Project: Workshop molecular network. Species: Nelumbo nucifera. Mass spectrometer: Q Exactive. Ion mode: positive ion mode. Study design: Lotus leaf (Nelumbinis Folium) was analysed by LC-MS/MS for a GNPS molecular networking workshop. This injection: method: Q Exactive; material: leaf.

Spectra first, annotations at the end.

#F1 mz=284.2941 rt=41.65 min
strong (>30%): 284.2941 [C18H38NO+ precursor] 198.2213 [C13H28N+ (loss of C5H10O)] 186.2213 [C12H28N+ (loss of C6H10O)] 99.0807 [C6H11O+]
medium (5-30%): 199.2246 187.2252 128.1434 [C8H18N+] 119.0492 89.0601 57.0706 [C4H9+]
#F2 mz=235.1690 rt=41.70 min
strong (>30%): 235.1687 [C15H23O2+ precursor]
medium (5-30%): 179.1063 [C11H15O2+ (loss of C4H8)] 121.1012 [C9H13+] 119.0492 [C8H7O+] 107.0856 [C8H11+] 95.0859 [C7H11+] 93.0702 [C7H9+] 81.0704 [C6H9+] 57.0706 [C4H9+]
weak (<5%): 79.0546 [C6H7+]
#F3 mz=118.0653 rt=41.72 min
strong (>30%): 118.0650 [C8H8N+ precursor] 91.0545 [C7H7+ (loss of HCN)]
medium (5-30%): 109.0649 95.0494 92.9993 72.0449 65.0392 [C5H5+ (loss of C3H3N)] 59.0736 56.9654 53.0393 [C4H5+ (loss of C4H3N)]
#F4 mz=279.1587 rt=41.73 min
strong (>30%): 149.0231 [C8H5O3+]
medium (5-30%): 249.0902 219.1741 210.9208 192.9109 174.9005 150.0264 119.0492 [C8H7O+] 57.0706 [C4H9+]
weak (<5%): 95.0856 [C7H11+]
#F5 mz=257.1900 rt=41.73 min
strong (>30%): 257.1895 [C18H25O+ precursor] 199.1474 [C15H19+ (loss of C3H6O)] 195.0914 173.1322 [C13H17+ (loss of C5H8O)] 121.1010 [C9H13+] 109.1012 [C8H13+] 95.0856 [C7H11+] 81.0701 [C6H9+] 69.0703 [C5H9+] 57.0705 [C4H9+]

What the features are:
F1 (284.2941): C18H38NO+; most likely C18H37NO as [M+H]+. No structure assigned.
F2 (235.1690): C15H23O2+; most likely C15H22O2 as [M+H]+. No structure assigned.
Candidates for C15H22O2 [M+H]+, with the chance of each: 3,5-Ditert-butyl-4-hydroxybenzaldehyde, CC(C)(C)c1cc(C=O)cc(C(C)(C)C)c1O (16%) | 3,5-Di-tert-butylsalicylaldehyde, CC(C)(C)c1cc(C=O)c(O)c(C(C)(C)C)c1 (5%) | 3,5-Di-tert-butylbenzoic acid, CC(C)(C)c1cc(C(=O)O)cc(C(C)(C)C)c1 (4%) | something else (75%)
F3 (118.0653): Composition C8H8N+; not identified further.
F4 (279.1587): C16H23O4+; most likely C16H22O4 as [M+H]+. No structure assigned. Class: Benzene and substituted derivatives.
Candidates for C16H22O4 [M+H]+, with the chance of each: Dibutyl phthalate, CCCCOC(=O)c1ccccc1C(=O)OCCCC (18%) | Diisobutyl phthalate, CC(C)COC(=O)c1ccccc1C(=O)OCC(C)C (6%) | MEHP, CCCCC(CC)COC(=O)c1ccccc1C(=O)O (3%) | something else (73%)
F5 (257.1900): Composition C18H25O+; not identified further.
